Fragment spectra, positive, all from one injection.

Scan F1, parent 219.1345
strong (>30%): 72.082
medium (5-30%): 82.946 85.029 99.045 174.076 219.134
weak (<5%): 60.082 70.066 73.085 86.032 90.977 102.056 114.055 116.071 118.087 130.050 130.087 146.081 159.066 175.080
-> Ion C9H19N2O4+, likely [M+H]+ of C9H18N2O4; structure open. Likely class: Carboxylic acids and derivatives. (p = 0.98). RT = 0.6 min.
Peak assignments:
- 72.082 = C4H10N+
- 85.029 = C4H5O2+
- 99.045 = C5H7O2+
- 174.076 = C7H12NO4+ (loss of C2H7N)
- 219.134 = precursor

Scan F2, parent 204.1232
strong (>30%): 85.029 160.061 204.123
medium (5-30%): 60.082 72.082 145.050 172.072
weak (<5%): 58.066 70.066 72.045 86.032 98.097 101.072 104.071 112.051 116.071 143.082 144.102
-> The ion is C9H18NO4+. Likely class: Carboxylic acids and derivatives. (p = 1.00). RT = 0.7 min.
Peak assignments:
- 60.082 = C3H10N+
- 72.082 = C4H10N+
- 85.029 = C4H5O2+
- 145.050 = C6H9O4+ (loss of C3H9N)
- 160.061 = C6H10NO4+ (loss of C3H8)
- 204.123 = precursor

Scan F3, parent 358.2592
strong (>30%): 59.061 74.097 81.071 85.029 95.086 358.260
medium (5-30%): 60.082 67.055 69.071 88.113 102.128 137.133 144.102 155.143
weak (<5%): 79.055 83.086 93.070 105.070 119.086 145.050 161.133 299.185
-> Lipid: CAR 12:1;O (C19H35NO5, [M+H]+). RT = 0.8 min.
Peak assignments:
- 60.082 = C3H10N+
- 67.055 = C5H7+
- 69.071 = C5H9+
- 74.097 = C4H12N+
- 79.055 = C6H7+
- 81.071 = C6H9+
- 83.086 = C6H11+
- 85.029 = C4H5O2+
- 88.113 = C5H14N+
- 93.070 = C7H9+
- 95.086 = C7H11+
- 102.128 = C6H16N+
- 119.086 = C9H11+
- 137.133 = C10H17+
- 144.102 = C7H14NO2+
- 145.050 = C6H9O4+
- 155.143 = C10H19O+
- 161.133 = C12H17+
- 299.185 = C16H27O5+ (loss of C3H9N)
- 358.260 = precursor

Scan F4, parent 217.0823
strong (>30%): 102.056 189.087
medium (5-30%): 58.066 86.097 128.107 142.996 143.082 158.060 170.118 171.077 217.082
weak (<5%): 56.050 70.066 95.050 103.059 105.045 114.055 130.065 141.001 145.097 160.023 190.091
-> Ion C8H13N2O5+, likely [M+H]+ of C8H12N2O5; structure open. Likely class: Carboxylic acids and derivatives. (p = 0.84). RT = 0.8 min.
Peak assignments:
- 58.066 = C3H8N+
- 70.066 = C4H8N+
- 86.097 = C5H12N+
- 95.050 = C6H7O+
- 102.056 = C4H8NO2+
- 143.082 = C6H11N2O2+ (loss of C2H2O3)
- 145.097 = C6H13N2O2+ (loss of C2O3)
- 171.077 = C7H11N2O3+ (loss of CH2O2)
- 189.087 = C7H13N2O4+ (loss of CO)
- 217.082 = precursor
Candidates, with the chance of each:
- 2-[4-(carboxymethyl)-3-oxopiperazin-1-yl]acetic acid, O=C(O)CN1CCN(CC(=O)O)C(=O)C1 as [M+H]+ 0.10
- Ethylenediaminetriacetic acid, O=C(O)CNCCN(CC(=O)O)CC(=O)O as [M+H-H2O]+ 0.03
- something else 0.87

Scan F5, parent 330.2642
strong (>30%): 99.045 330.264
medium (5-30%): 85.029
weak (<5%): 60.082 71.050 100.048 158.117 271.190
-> The ion is C18H36NO4+. Likely class: Fatty Acyls. (p = 1.00). RT = 0.8 min.
Peak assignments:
- 85.029 = C4H5O2+
- 99.045 = C5H7O2+
- 271.190 = C15H27O4+ (loss of C3H9N)
- 330.264 = precursor

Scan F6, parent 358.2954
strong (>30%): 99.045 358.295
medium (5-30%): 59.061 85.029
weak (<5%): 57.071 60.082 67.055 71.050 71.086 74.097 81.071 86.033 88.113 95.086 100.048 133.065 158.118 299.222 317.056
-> The ion is C20H40NO4+. Likely class: Fatty Acyls. (p = 1.00). RT = 1.0 min.
Peak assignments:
- 74.097 = C4H12N+
- 85.029 = C4H5O2+
- 99.045 = C5H7O2+
- 299.222 = C17H31O4+ (loss of C3H9N)
- 358.295 = precursor

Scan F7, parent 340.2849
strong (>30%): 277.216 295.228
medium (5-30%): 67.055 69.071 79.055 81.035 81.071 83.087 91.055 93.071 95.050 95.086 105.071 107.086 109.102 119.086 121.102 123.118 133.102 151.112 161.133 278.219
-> Ion C20H38NO3+, likely [M+NH4]+ of C20H34O3; structure open. (p = 0.92). RT = 1.3 min.
Peak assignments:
- 67.055 = C5H7+
- 69.071 = C5H9+
- 79.055 = C6H7+
- 81.035 = C5H5O+
- 81.071 = C6H9+
- 83.087 = C6H11+
- 91.055 = C7H7+
- 93.071 = C7H9+
- 95.050 = C6H7O+
- 95.086 = C7H11+
- 105.071 = C8H9+
- 107.086 = C8H11+
- 109.102 = C8H13+
- 119.086 = C9H11+
- 121.102 = C9H13+
- 123.118 = C9H15+
- 133.102 = C10H13+
- 151.112 = C10H15O+
- 161.133 = C12H17+
- 277.216 = C18H29O2+ (loss of C2H9NO)
- 295.228 = C18H31O3+ (loss of C2H7N)

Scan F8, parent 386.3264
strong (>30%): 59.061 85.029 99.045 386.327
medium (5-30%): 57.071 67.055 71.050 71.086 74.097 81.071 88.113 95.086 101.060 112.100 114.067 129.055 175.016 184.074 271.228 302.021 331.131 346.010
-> Level 3: CAR 15:0 | C22H43NO4 | [M+H]+. The spectrum gives chain length, not branching or attachment site. RT = 1.3 min.
Peak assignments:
- 57.071 = C4H9+
- 67.055 = C5H7+
- 71.050 = C4H7O+
- 71.086 = C5H11+
- 74.097 = C4H12N+
- 81.071 = C6H9+
- 85.029 = C4H5O2+
- 88.113 = C5H14N+
- 95.086 = C7H11+
- 99.045 = C5H7O2+
- 101.060 = C5H9O2+
- 129.055 = C6H9O3+
- 271.228 = C16H31O3+
- 386.327 = precursor

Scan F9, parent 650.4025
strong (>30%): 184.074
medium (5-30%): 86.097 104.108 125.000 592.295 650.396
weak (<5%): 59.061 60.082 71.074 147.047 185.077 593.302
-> [M]+ of PC 24:2;O2, C32H61NO10P. (p = 0.94). RT = 1.5 min.
Peak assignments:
- 60.082 = C3H10N+
- 86.097 = C5H12N+
- 104.108 = C5H14NO+
- 125.000 = C2H6O4P+

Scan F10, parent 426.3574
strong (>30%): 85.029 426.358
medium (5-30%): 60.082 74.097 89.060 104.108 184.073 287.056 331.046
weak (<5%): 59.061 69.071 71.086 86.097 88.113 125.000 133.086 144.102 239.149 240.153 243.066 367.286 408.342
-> Fragments are those of a acylcarnitine. Mass fits CAR 18:1, C25H47NO4, as [M+H]+. Double-bond position and branching are not determined. RT = 1.7 min.
Peak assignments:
- 60.082 = C3H10N+
- 71.086 = C5H11+
- 74.097 = C4H12N+
- 85.029 = C4H5O2+
- 86.097 = C5H12N+
- 104.108 = C5H14NO+
- 426.358 = precursor

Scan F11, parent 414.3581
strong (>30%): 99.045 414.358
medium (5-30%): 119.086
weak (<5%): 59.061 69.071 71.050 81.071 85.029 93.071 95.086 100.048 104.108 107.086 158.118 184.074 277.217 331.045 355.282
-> The ion is C24H48NO4+. (p = 0.97). RT = 1.7 min.
Peak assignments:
- 71.050 = C4H7O+
- 85.029 = C4H5O2+
- 99.045 = C5H7O2+
- 119.086 = C9H11+
- 414.358 = precursor

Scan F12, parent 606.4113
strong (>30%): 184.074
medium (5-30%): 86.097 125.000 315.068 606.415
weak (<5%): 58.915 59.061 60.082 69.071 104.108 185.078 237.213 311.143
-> Ion C31H61NO8P+, likely [M+H]+ of C31H60NO8P; structure open. Likely class: Glycerophospholipids. (p = 0.96). RT = 1.9 min.
Peak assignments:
- 86.097 = C5H12N+
- 104.108 = C5H14NO+
- 125.000 = C2H6O4P+
- 606.415 = precursor

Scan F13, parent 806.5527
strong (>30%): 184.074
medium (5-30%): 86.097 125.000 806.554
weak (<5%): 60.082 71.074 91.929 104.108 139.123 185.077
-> The ion is C42H81NO11P+. Likely class: Glycerophospholipids. (p = 0.96). RT = 2.3 min.
Peak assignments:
- 86.097 = C5H12N+
- 125.000 = C2H6O4P+
- 806.554 = precursor

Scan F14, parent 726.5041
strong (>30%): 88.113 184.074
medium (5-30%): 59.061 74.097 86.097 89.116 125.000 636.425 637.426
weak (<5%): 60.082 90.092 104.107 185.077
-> Fragments are those of a phosphatidylcholine. Mass fits PC 32:4, C40H72NO8P, as [M+H]+. RT = 2.6 min.
Peak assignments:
- 74.097 = C4H12N+
- 86.097 = C5H12N+
- 88.113 = C5H14N+
- 125.000 = C2H6O4P+

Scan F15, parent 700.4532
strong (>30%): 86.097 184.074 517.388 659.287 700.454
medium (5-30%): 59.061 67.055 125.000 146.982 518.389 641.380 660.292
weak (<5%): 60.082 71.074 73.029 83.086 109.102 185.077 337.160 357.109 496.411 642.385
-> The ion is C35H68NNaO9P+. Likely class: Glycerophospholipids. (p = 0.98). RT = 2.7 min.
Peak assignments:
- 67.055 = C5H7+
- 86.097 = C5H12N+
- 146.982 = C2H5NaO4P+
- 641.380 = C32H59NaO9P+ (loss of C3H9N)
- 700.454 = precursor

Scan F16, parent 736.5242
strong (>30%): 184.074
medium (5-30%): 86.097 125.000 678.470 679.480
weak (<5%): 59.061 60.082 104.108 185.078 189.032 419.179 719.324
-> ether phosphatidylcholine; PC O-34:6; C42H74NO7P; [M+H]+. Sum composition; the individual chains are not resolved. RT = 2.7 min.
Peak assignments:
- 86.097 = C5H12N+
- 125.000 = C2H6O4P+

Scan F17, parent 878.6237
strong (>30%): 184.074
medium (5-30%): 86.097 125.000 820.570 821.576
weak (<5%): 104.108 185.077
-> [M+H]+ of PC 42:6;O, C50H88NO9P. (p = 0.97). RT = 2.8 min.
Peak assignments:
- 86.097 = C5H12N+
- 125.000 = C2H6O4P+
- 820.570 = C47H81O9P+•

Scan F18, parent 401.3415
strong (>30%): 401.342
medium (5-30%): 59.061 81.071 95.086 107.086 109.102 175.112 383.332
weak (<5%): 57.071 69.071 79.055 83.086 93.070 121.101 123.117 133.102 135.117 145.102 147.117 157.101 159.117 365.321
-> [M+H]+, C27H44O2, CC(C)CCCC(C)C1CCC2C3C(=O)C=C4CC(O)CCC4(C)C3CCC12C, 7-Oxocholesterol [level 2]. Belongs to Lipids and lipid-like molecules / Steroids and steroid derivatives. RT = 3.6 min.
Peak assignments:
- 57.071 = C4H9+
- 69.071 = C5H9+
- 81.071 = C6H9+
- 83.086 = C6H11+
- 93.070 = C7H9+
- 95.086 = C7H11+
- 107.086 = C8H11+
- 109.102 = C8H13+
- 121.101 = C9H13+
- 123.117 = C9H15+
- 133.102 = C10H13+
- 135.117 = C10H15+
- 145.102 = C11H13+
- 147.117 = C11H15+
- 157.101 = C12H13+
- 159.117 = C12H15+
- 175.112 = C12H15O+
- 365.321 = C27H41+ (loss of 2 H2O)
- 383.332 = C27H43O+ (loss of H2O)
- 401.342 = precursor

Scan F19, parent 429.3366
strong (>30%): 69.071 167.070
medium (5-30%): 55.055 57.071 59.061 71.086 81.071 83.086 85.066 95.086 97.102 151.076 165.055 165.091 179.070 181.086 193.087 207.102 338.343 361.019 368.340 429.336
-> The ion is C28H45O3+. Likely class: Prenol lipids. (p = 0.99). RT = 4.5 min.
Peak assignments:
- 55.055 = C4H7+
- 57.071 = C4H9+
- 69.071 = C5H9+
- 71.086 = C5H11+
- 81.071 = C6H9+
- 83.086 = C6H11+
- 85.066 = C5H9O+
- 95.086 = C7H11+
- 97.102 = C7H13+
- 151.076 = C9H11O2+
- 165.055 = C9H9O3+
- 165.091 = C10H13O2+
- 167.070 = C9H11O3+
- 179.070 = C10H11O3+
- 181.086 = C10H13O3+
- 193.087 = C11H13O3+
- 207.102 = C12H15O3+
- 429.336 = precursor

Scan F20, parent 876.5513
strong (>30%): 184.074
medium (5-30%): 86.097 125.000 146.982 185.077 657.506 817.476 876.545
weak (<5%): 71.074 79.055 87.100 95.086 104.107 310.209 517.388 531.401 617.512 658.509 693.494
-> The ion is C50H80NNaO8P+. Likely class: Glycerophospholipids. This ion alone may not settle the call. (p = 0.97). RT = 4.6 min.
Peak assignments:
- 86.097 = C5H12N+
- 146.982 = C2H5NaO4P+
- 693.494 = C47H65O4+
- 876.545 = precursor

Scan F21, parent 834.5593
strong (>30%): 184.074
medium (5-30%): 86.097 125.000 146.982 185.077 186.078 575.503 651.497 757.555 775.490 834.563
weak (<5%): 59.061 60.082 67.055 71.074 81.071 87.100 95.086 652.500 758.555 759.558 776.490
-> The ion is C45H82NNaO9P+. Likely class: Glycerophospholipids. This ion alone may not settle the call. (p = 0.92). RT = 6.0 min.
Peak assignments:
- 60.082 = C3H10N+
- 86.097 = C5H12N+
- 146.982 = C2H5NaO4P+
- 757.555 = C44H79NaO6P+ (loss of CH3NO3)
- 775.490 = C42H73NaO9P+ (loss of C3H9N)
- 834.563 = precursor

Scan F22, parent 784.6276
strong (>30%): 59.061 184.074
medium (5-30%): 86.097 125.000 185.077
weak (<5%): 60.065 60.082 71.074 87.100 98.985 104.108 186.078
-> Ion C45H87NO7P+, likely [M+H]+ of C45H86NO7P; structure open. Likely class: Glycerophospholipids. (p = 0.92). RT = 6.6 min.
Peak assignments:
- 86.097 = C5H12N+
- 125.000 = C2H6O4P+

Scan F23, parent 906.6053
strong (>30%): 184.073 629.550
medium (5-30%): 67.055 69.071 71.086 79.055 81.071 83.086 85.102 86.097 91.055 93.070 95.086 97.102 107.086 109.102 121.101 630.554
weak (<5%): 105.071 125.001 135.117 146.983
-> The ion is C47H89NO13P+. Likely class: Glycerophospholipids. (p = 0.99). RT = 7.8 min.
Peak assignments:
- 67.055 = C5H7+
- 69.071 = C5H9+
- 71.086 = C5H11+
- 79.055 = C6H7+
- 81.071 = C6H9+
- 83.086 = C6H11+
- 85.102 = C6H13+
- 91.055 = C7H7+
- 93.070 = C7H9+
- 95.086 = C7H11+
- 97.102 = C7H13+
- 105.071 = C8H9+
- 107.086 = C8H11+
- 109.102 = C8H13+
- 121.101 = C9H13+
- 125.001 = C2H6O4P+
- 629.550 = C41H73O4+

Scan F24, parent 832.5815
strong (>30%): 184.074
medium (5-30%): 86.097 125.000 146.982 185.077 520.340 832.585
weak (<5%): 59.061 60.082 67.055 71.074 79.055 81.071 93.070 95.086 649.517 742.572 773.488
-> The ion is C46H84NNaO8P+. Likely class: Glycerophospholipids. This ion alone may not settle the call. (p = 0.97). RT = 8.0 min.
Peak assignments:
- 86.097 = C5H12N+
- 146.982 = C2H5NaO4P+
- 832.585 = precursor

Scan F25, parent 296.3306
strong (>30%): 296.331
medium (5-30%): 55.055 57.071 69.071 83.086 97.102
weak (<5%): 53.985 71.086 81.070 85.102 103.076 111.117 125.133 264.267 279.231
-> The ion is C20H42N+. (p = 1.00). RT = 8.2 min.
Peak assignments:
- 55.055 = C4H7+
- 57.071 = C4H9+
- 69.071 = C5H9+
- 71.086 = C5H11+
- 81.070 = C6H9+
- 83.086 = C6H11+
- 85.102 = C6H13+
- 97.102 = C7H13+
- 111.117 = C8H15+
- 125.133 = C9H17+
- 296.331 = precursor

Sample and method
Organism: Homo sapiens
This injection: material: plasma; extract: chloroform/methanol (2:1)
Title: Metabolic detection of malignant brain gliomas through lipidomic analysis
